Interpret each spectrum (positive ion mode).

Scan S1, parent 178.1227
58.0656 19 C3H8N+
59.0733 1
88.0214 1
91.0542 11 C7H7+
119.0492 46 C8H7O+
120.0526 2
155.9330 1
155.9746 1
161.1073 1
178.1225 100 precursor
Ion formula C11H16NO+; adduct and structure open. Estimated probability 1.00. Elutes at 1144 s.
Candidates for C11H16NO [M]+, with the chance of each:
- 0.34 (3-formylphenyl)methyl-trimethylazanium, C[N+](C)(C)Cc1cccc(C=O)c1
- 0.27 (2-formylphenyl)methyl-trimethylazanium, C[N+](C)(C)Cc1ccccc1C=O
- 0.16 trimethyl(phenacyl)azanium, C[N+](C)(C)CC(=O)c1ccccc1
- 0.04 (4-formylphenyl)methyl-trimethylazanium, C[N+](C)(C)Cc1ccc(C=O)cc1
- 0.19 not listed

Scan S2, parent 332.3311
58.0657 18 C3H8N+
63.9437 2
79.0918 2
88.0969 2
91.0542 47 C7H7+
240.2680 25 C16H34N+
332.3314 100 precursor
Ion formula C23H42N+; adduct and structure open. Estimated probability 1.00. Elutes at 1144 s.

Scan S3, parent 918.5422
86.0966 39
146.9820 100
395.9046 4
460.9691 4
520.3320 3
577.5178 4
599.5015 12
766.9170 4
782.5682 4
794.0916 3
Not annotated. Elutes at 1095 s.

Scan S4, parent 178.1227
58.0656 18 C3H8N+
59.0735 1
88.0215 2
91.0543 11 C7H7+
119.0493 48 C8H7O+
120.0527 2
128.9507 1
146.9614 1
155.9329 1
178.1227 100 precursor
Ion formula C11H16NO+; adduct and structure open. Estimated probability 1.00. Elutes at 1091 s.
Candidates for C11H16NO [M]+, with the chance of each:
- 0.34 (3-formylphenyl)methyl-trimethylazanium, C[N+](C)(C)Cc1cccc(C=O)c1
- 0.27 (2-formylphenyl)methyl-trimethylazanium, C[N+](C)(C)Cc1ccccc1C=O
- 0.16 trimethyl(phenacyl)azanium, C[N+](C)(C)CC(=O)c1ccccc1
- 0.04 (4-formylphenyl)methyl-trimethylazanium, C[N+](C)(C)Cc1ccc(C=O)cc1
- 0.19 not listed

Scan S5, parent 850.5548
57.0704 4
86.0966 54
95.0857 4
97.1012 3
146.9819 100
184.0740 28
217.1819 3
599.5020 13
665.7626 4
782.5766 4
Not annotated. Elutes at 1137 s.

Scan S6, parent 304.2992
58.0657 12 C3H8N+
80.0494 3 C5H6N+
90.9769 2
91.0543 36 C7H7+
101.0711 3
113.0595 11
208.8829 3
212.2376 24 C14H30N+
226.8944 5
304.2996 100 precursor
Benzododecinium, CCCCCCCCCCCC[N+](C)(C)Cc1ccccc1 or a close isomer (C21H38N, [M]+). Estimated probability 0.98. Elutes at 1093 s.
Candidates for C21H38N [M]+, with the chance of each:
- 0.98 Benzododecinium, CCCCCCCCCCCC[N+](C)(C)Cc1ccccc1
- 0.02 not listed

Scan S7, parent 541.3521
69.0702 12 C5H9+
91.8711 6
110.8828 7
157.9112 5
233.0808 7 C13H13O4+
275.1278 93 C16H19O4+
317.1387 100 C18H21O5+
349.1641 53 C19H25O6+
399.2561 9
473.2897 32 C28H41O6+
Ion C33H49O6+, likely [M+H]+ of C33H48O6; structure open. Estimated probability 0.98. Elutes at 1141 s.
Candidates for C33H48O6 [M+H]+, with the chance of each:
- 0.12 C=C(C)C(CC=C(C)C)CC1(CC=C(C)C)C(=O)C(C(CCC)CC(=O)OC)=C(O)C2=C1OC(C)C(C)C2=O
- 0.03 C=C(C)C1CC(CC2(CC=C(C)C)C(=O)C(C(CCC)CC(=O)OC)=C3OC(C)C(C)C(=O)C3=C2O)C1(C)C (in silico)
- 0.03 C=C(C)CCC(CC1(CC=C(C)C)C(=O)C(C(CCC)CC(=O)OC)=C2OC(C)C(C)C(=O)C2=C1O)C(=C)C (in silico)
- 0.82 not listed

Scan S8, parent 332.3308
58.0657 16 C3H8N+
91.0544 35 C7H7+
92.1122 3
149.0598 4
204.9252 3
240.2690 24 C16H34N+
286.8849 5
297.8842 3
332.3314 100 precursor
Benzyl-dimethyl-tetradecylammonium, CCCCCCCCCCCCCC[N+](C)(C)Cc1ccccc1 or a close isomer (C23H42N, [M]+). Estimated probability 0.94. Elutes at 1102 s.
Candidates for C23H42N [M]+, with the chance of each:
- 0.94 Benzyl-dimethyl-tetradecylammonium, CCCCCCCCCCCCCC[N+](C)(C)Cc1ccccc1
- 0.06 not listed

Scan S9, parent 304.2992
58.0656 10 C3H8N+
80.0498 3 C5H6N+
85.0531 1
90.9763 3
91.0543 35 C7H7+
101.0710 4
113.0596 17
212.2377 20 C14H30N+
226.8945 3
304.2996 100 precursor
Benzododecinium, CCCCCCCCCCCC[N+](C)(C)Cc1ccccc1 or a close isomer (C21H38N, [M]+). Estimated probability 0.99. Elutes at 1117 s.
Candidates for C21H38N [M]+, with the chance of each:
- 0.99 Benzododecinium, CCCCCCCCCCCC[N+](C)(C)Cc1ccccc1
- 0.01 not listed

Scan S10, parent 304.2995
58.0656 12 C3H8N+
80.0495 3 C5H6N+
90.9770 4
91.0543 39 C7H7+
101.0711 3
113.0600 15
208.8839 2
212.2374 19 C14H30N+
226.8941 6
304.2996 100 precursor
Benzododecinium, CCCCCCCCCCCC[N+](C)(C)Cc1ccccc1 or a close isomer (C21H38N, [M]+). Estimated probability 0.98. Elutes at 1105 s.
Candidates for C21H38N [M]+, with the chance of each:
- 0.98 Benzododecinium, CCCCCCCCCCCC[N+](C)(C)Cc1ccccc1
- 0.02 not listed

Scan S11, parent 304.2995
58.0656 10 C3H8N+
80.0497 3 C5H6N+
91.0543 34 C7H7+
91.9301 2
101.0707 3
113.0598 10
208.8836 6
212.2377 21 C14H30N+
226.8940 7
304.2995 100 precursor
Benzododecinium, CCCCCCCCCCCC[N+](C)(C)Cc1ccccc1 or a close isomer (C21H38N, [M]+). Estimated probability 0.97. Elutes at 1082 s.
Candidates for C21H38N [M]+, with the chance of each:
- 0.97 Benzododecinium, CCCCCCCCCCCC[N+](C)(C)Cc1ccccc1
- 0.03 not listed

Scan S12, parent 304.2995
58.0657 13 C3H8N+
80.0496 4 C5H6N+
90.9767 2
91.0543 40 C7H7+
101.0711 6
113.0597 15
193.8861 2
212.2372 21 C14H30N+
234.9407 2
304.2995 100 precursor
Benzododecinium, CCCCCCCCCCCC[N+](C)(C)Cc1ccccc1 or a close isomer (C21H38N, [M]+). Estimated probability 0.99. Elutes at 1128 s.
Candidates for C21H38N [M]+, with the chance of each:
- 0.99 Benzododecinium, CCCCCCCCCCCC[N+](C)(C)Cc1ccccc1
- 0.01 not listed

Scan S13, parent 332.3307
58.0656 17 C3H8N+
91.0542 46 C7H7+
91.0975 2
201.9211 3
217.9674 3
240.2684 25 C16H34N+
242.1596 2
280.3386 2
305.1636 3
332.3308 100 precursor
Benzyl-dimethyl-tetradecylammonium, CCCCCCCCCCCCCC[N+](C)(C)Cc1ccccc1 or a close isomer (C23H42N, [M]+). Estimated probability 0.94. Elutes at 1134 s.
Candidates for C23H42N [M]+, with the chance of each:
- 0.94 Benzyl-dimethyl-tetradecylammonium, CCCCCCCCCCCCCC[N+](C)(C)Cc1ccccc1
- 0.06 not listed

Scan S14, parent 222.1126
58.0657 47 C3H8N+
91.0542 19 C7H7+
119.0492 65 C8H7O+
135.0443 15 C8H7O2+
158.9724 4
163.0393 24 C9H7O3+
163.0763 4 C10H11O2+
178.1228 46 C11H16NO+
219.0149 4
222.1130 100 precursor
Ion formula C12H16NO3+; adduct and structure open. Estimated probability 1.00. Elutes at 1115 s.
Candidates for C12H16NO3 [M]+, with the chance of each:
- 0.09 C[N+](C)(C)CC(=O)c1ccc(C(=O)O)cc1 (in silico)
- 0.07 C[N+](C)(C)C(C(=O)O)C(=O)c1ccccc1 (in silico)
- 0.84 not listed

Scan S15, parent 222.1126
58.0657 37 C3H8N+
59.0736 4
91.0542 16 C7H7+
119.0493 53 C8H7O+
135.0443 13 C8H7O2+
153.9799 4
163.0392 22 C9H7O3+
163.0754 3 C10H11O2+
178.1231 36 C11H16NO+
222.1127 100 precursor
Ion formula C12H16NO3+; adduct and structure open. Estimated probability 1.00. Elutes at 1130 s.
Candidates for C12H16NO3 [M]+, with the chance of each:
- 0.09 C[N+](C)(C)CC(=O)c1ccc(C(=O)O)cc1 (in silico)
- 0.07 C[N+](C)(C)C(C(=O)O)C(=O)c1ccccc1 (in silico)
- 0.84 not listed

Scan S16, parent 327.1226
83.0492 9 C5H7O+
90.9766 6
251.0704 5 C16H11O3+
256.2629 5
265.0863 3 C17H13O3+
279.0652 16 C17H11O4+
281.0803 6 C17H13O4+
297.0752 46 C17H13O5+
312.0994 3
327.1225 100 precursor
Ion formula C19H19O5+; adduct and structure open. Estimated probability 0.99. Elutes at 1125 s.

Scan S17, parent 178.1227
58.0656 20 C3H8N+
59.0735 2
88.0215 1
91.0542 11 C7H7+
119.0492 46 C8H7O+
120.0524 2
128.9510 1
155.9747 1
178.1227 100 precursor
Ion formula C11H16NO+; adduct and structure open. Estimated probability 1.00. Elutes at 1133 s.
Candidates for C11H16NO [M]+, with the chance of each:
- 0.18 (3-formylphenyl)methyl-trimethylazanium, C[N+](C)(C)Cc1cccc(C=O)c1
- 0.18 (2-formylphenyl)methyl-trimethylazanium, C[N+](C)(C)Cc1ccccc1C=O
- 0.16 trimethyl(phenacyl)azanium, C[N+](C)(C)CC(=O)c1ccccc1
- 0.04 (4-formylphenyl)methyl-trimethylazanium, C[N+](C)(C)Cc1ccc(C=O)cc1
- 0.44 not listed

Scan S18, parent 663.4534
57.0705 17
327.0781 25 C18H16O4P+
383.1408 47 C22H24O4P+
439.2029 51 C26H32O4P+
440.2037 5
495.2664 100 C30H40O4P+
496.2695 13
551.3286 58 C34H48O4P+
552.3325 5
607.3932 22 C38H56O4P+
C42H63O4P, [M+H]+: Tris(2,4-di-tert-butylphenyl)phosphate or an isomer (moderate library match). CC(C)(C)c1ccc(OP(=O)(Oc2ccc(C(C)(C)C)cc2C(C)(C)C)Oc2ccc(C(C)(C)C)cc2C(C)(C)C)c(C(C)(C)C)c1. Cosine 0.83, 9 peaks. Elutes at 1111 s.

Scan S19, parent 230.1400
58.0658 9 C3H8N+
90.9768 3
124.0872 2 C6H10N3+
148.0876 12 C8H10N3+
149.0714 3
165.9632 8
172.0879 2 C10H10N3+
189.1143 13 C10H13N4+
190.0982 4
230.1407 100 precursor
Ion formula C12H16N5+; adduct and structure open. Estimated probability 1.00. Elutes at 1136 s.

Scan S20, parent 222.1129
58.0657 40 C3H8N+
59.0735 3
60.0813 3 C3H10N+
91.0543 14 C7H7+
119.0493 50 C8H7O+
135.0440 11 C8H7O2+
151.1736 3
163.0392 21 C9H7O3+
178.1228 56 C11H16NO+
222.1129 100 precursor
Ion formula C12H16NO3+; adduct and structure open. Estimated probability 1.00. Elutes at 1101 s.
Candidates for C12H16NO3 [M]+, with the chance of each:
- 0.09 C[N+](C)(C)CC(=O)c1ccc(C(=O)O)cc1 (in silico)
- 0.07 C[N+](C)(C)C(C(=O)O)C(=O)c1ccccc1 (in silico)
- 0.84 not listed

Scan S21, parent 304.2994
58.0656 15 C3H8N+
80.0495 3 C5H6N+
90.9766 6
91.0543 41 C7H7+
101.0711 5
113.0597 17
212.2378 17 C14H30N+
272.0419 1
299.7154 1
304.2993 100 precursor
Benzododecinium, CCCCCCCCCCCC[N+](C)(C)Cc1ccccc1 or a close isomer (C21H38N, [M]+). Likely class: Benzene and substituted derivatives. Estimated probability 0.99. Elutes at 1139 s.
Candidates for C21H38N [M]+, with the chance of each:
- 0.99 Benzododecinium, CCCCCCCCCCCC[N+](C)(C)Cc1ccccc1
- 0.01 not listed

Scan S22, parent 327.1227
83.0494 10 C5H7O+
90.9767 10
251.0721 3
279.0646 13 C17H11O4+
281.0803 2 C17H13O4+
283.0956 3 C17H15O4+
297.0756 39 C17H13O5+
298.0775 2
312.0985 7 C18H16O5+•
327.1225 100 precursor
Ion formula C19H19O5+; adduct and structure open. Estimated probability 0.99. Elutes at 1135 s.

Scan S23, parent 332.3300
54.9487 2
58.0657 15 C3H8N+
78.0100 2
91.0544 46 C7H7+
161.8698 3
240.2688 16 C16H34N+
332.3310 100 precursor
Benzyl-dimethyl-tetradecylammonium, CCCCCCCCCCCCCC[N+](C)(C)Cc1ccccc1 or a close isomer (C23H42N, [M]+). Estimated probability 0.96. Elutes at 1123 s.
Candidates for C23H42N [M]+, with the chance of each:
- 0.96 Benzyl-dimethyl-tetradecylammonium, CCCCCCCCCCCCCC[N+](C)(C)Cc1ccccc1
- 0.04 not listed

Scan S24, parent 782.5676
57.0704 5 C4H9+
69.0702 5 C5H9+
81.0701 6 C6H9+
83.0857 6 C6H11+
86.0966 40 C5H12N+
95.0856 8 C7H11+
146.9819 100 C2H5NaO4P+
184.0734 12
577.5191 5
599.5013 13
Lipid PC 34:1 (C42H82NO8P, [M+Na]+); chains and positions are not fixed. Estimated probability 0.93. Elutes at 1085 s.

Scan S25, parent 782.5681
57.0704 7 C4H9+
69.0703 5 C5H9+
71.0859 5 C5H11+
81.0701 7 C6H9+
83.0857 6 C6H11+
86.0966 43 C5H12N+
95.0856 9 C7H11+
146.9820 100 C2H5NaO4P+
184.0737 12
599.5015 10
Lipid PC 34:1 (C42H82NO8P, [M+Na]+); chains and positions are not fixed. Estimated probability 0.93. Elutes at 1106 s.

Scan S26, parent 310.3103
57.0705 3 C4H9+
69.0703 11 C5H9+
71.0860 3 C5H11+
72.0448 43 C3H6NO+
83.0858 10 C6H11+
114.0914 5 C6H12NO+
128.1071 3 C7H14NO+
142.1231 3 C8H16NO+
229.0872 4
310.3103 100 precursor
Tentative composition C20H40NO+. Estimated probability 0.83. Elutes at 1087 s.

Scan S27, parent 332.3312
58.0657 22 C3H8N+
91.0543 43 C7H7+
92.0579 4
145.8212 4
149.0603 5
152.8794 3
204.2488 3
240.2683 24 C16H34N+
268.8746 4
332.3317 100 precursor
Benzyl-dimethyl-tetradecylammonium, CCCCCCCCCCCCCC[N+](C)(C)Cc1ccccc1 or a close isomer (C23H42N, [M]+). Estimated probability 0.95. Elutes at 1089 s.
Candidates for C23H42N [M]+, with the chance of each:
- 0.95 Benzyl-dimethyl-tetradecylammonium, CCCCCCCCCCCCCC[N+](C)(C)Cc1ccccc1
- 0.05 not listed

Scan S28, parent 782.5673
57.0704 6 C4H9+
69.0702 5 C5H9+
81.0701 7 C6H9+
86.0965 43 C5H12N+
95.0856 8 C7H11+
109.1012 5 C8H13+
146.9819 100 C2H5NaO4P+
184.0734 10
577.5187 5
599.5015 12
Lipid PC 34:1 (C42H82NO8P, [M+Na]+); chains and positions are not fixed. Estimated probability 0.93. Elutes at 1138 s.

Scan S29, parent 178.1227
58.0657 19 C3H8N+
59.0735 2
88.0217 2
91.0544 11 C7H7+
119.0493 48 C8H7O+
120.0528 1
128.9506 2
155.9333 1
178.1228 100 precursor
Ion formula C11H16NO+; adduct and structure open. Likely class: Benzene and substituted derivatives. Estimated probability 1.00. Elutes at 1112 s.
Candidates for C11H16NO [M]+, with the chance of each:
- 0.18 (3-formylphenyl)methyl-trimethylazanium, C[N+](C)(C)Cc1cccc(C=O)c1
- 0.18 (2-formylphenyl)methyl-trimethylazanium, C[N+](C)(C)Cc1ccccc1C=O
- 0.16 trimethyl(phenacyl)azanium, C[N+](C)(C)CC(=O)c1ccccc1
- 0.04 (4-formylphenyl)methyl-trimethylazanium, C[N+](C)(C)Cc1ccc(C=O)cc1
- 0.44 not listed

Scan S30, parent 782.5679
57.0704 6 C4H9+
69.0702 5 C5H9+
81.0701 6 C6H9+
83.0857 5 C6H11+
86.0966 42 C5H12N+
95.0856 8 C7H11+
146.9819 100 C2H5NaO4P+
184.0735 9
577.5193 6
599.5020 11
Lipid PC 34:1 (C42H82NO8P, [M+Na]+); chains and positions are not fixed. Estimated probability 0.93. Elutes at 1117 s.

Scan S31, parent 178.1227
58.0657 18 C3H8N+
59.0734 1
88.0217 2
91.0544 11 C7H7+
119.0493 47 C8H7O+
120.0528 2
128.9510 1
146.9612 1
155.9337 1
178.1228 100 precursor
Ion formula C11H16NO+; adduct and structure open. Likely class: Benzene and substituted derivatives. Estimated probability 1.00. Elutes at 1080 s.
Candidates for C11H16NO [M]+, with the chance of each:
- 0.18 (3-formylphenyl)methyl-trimethylazanium, C[N+](C)(C)Cc1cccc(C=O)c1
- 0.18 (2-formylphenyl)methyl-trimethylazanium, C[N+](C)(C)Cc1ccccc1C=O
- 0.16 trimethyl(phenacyl)azanium, C[N+](C)(C)CC(=O)c1ccccc1
- 0.04 (4-formylphenyl)methyl-trimethylazanium, C[N+](C)(C)Cc1ccc(C=O)cc1
- 0.44 not listed

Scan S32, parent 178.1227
58.0656 19 C3H8N+
59.0735 1
88.0218 2
91.0543 12 C7H7+
119.0493 46 C8H7O+
120.0525 2
128.9509 2
146.9615 1
155.9745 1
178.1228 100 precursor
Ion formula C11H16NO+; adduct and structure open. Estimated probability 1.00. Elutes at 1101 s.
Candidates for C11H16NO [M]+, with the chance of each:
- 0.18 (3-formylphenyl)methyl-trimethylazanium, C[N+](C)(C)Cc1cccc(C=O)c1
- 0.18 (2-formylphenyl)methyl-trimethylazanium, C[N+](C)(C)Cc1ccccc1C=O
- 0.16 trimethyl(phenacyl)azanium, C[N+](C)(C)CC(=O)c1ccccc1
- 0.04 (4-formylphenyl)methyl-trimethylazanium, C[N+](C)(C)Cc1ccc(C=O)cc1
- 0.44 not listed

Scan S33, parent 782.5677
57.0704 6 C4H9+
69.0702 5 C5H9+
71.0859 5 C5H11+
81.0701 6 C6H9+
86.0966 41 C5H12N+
95.0856 8 C7H11+
109.1013 5 C8H13+
146.9819 100 C2H5NaO4P+
184.0735 10
599.5013 12
Lipid PC 34:1 (C42H82NO8P, [M+Na]+); chains and positions are not fixed. Estimated probability 0.93. Elutes at 1127 s.

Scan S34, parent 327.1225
83.0494 10 C5H7O+
90.9768 2
265.0862 2 C17H13O3+
279.0641 16
281.0802 6 C17H13O4+
283.0964 3 C17H15O4+
297.0753 42 C17H13O5+
298.0790 3
312.0980 6
327.1229 100 precursor
Ion C19H19O5+, likely [M+H]+ of C19H18O5; structure open. Estimated probability 0.98. Elutes at 1099 s.

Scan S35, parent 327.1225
83.0493 7 C5H7O+
90.9766 6
251.0709 5 C16H11O3+
266.0935 3
279.0641 14
281.0801 6 C17H13O4+
283.0956 5 C17H15O4+
297.0752 37 C17H13O5+
312.0985 6 C18H16O5+•
327.1225 100 precursor
Ion C19H19O5+, likely [M+H]+ of C19H18O5; structure open. Estimated probability 0.98. Elutes at 1110 s.

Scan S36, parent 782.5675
57.0704 6 C4H9+
69.0703 5 C5H9+
71.0858 5 C5H11+
81.0700 5 C6H9+
83.0857 6 C6H11+
86.0966 40 C5H12N+
95.0856 9 C7H11+
146.9819 100 C2H5NaO4P+
184.0735 11
599.5024 11
Lipid PC 34:1 (C42H82NO8P, [M+Na]+); chains and positions are not fixed. Estimated probability 0.93. Elutes at 1095 s.

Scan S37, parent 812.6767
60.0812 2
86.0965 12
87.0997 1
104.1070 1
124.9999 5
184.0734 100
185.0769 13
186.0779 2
No confident match or formula. Elutes at 1137 s.

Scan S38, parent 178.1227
58.0656 19 C3H8N+
59.0735 3
88.0216 2
91.0543 14 C7H7+
119.0493 50 C8H7O+
120.0528 2
128.9512 1
146.9612 1
155.9748 1
178.1227 100 precursor
Ion formula C11H16NO+; adduct and structure open. Estimated probability 1.00. Elutes at 1122 s.
Candidates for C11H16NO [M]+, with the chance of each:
- 0.34 (3-formylphenyl)methyl-trimethylazanium, C[N+](C)(C)Cc1cccc(C=O)c1
- 0.27 (2-formylphenyl)methyl-trimethylazanium, C[N+](C)(C)Cc1ccccc1C=O
- 0.16 trimethyl(phenacyl)azanium, C[N+](C)(C)CC(=O)c1ccccc1
- 0.04 (4-formylphenyl)methyl-trimethylazanium, C[N+](C)(C)Cc1ccc(C=O)cc1
- 0.19 not listed

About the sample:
Mass spectrometer: Q-Exactive plus
Material: NIH standard mixture
Dose: concentration level 1
Run type: standard
Method: MS1 resolution 35K, TOP4
Dataset: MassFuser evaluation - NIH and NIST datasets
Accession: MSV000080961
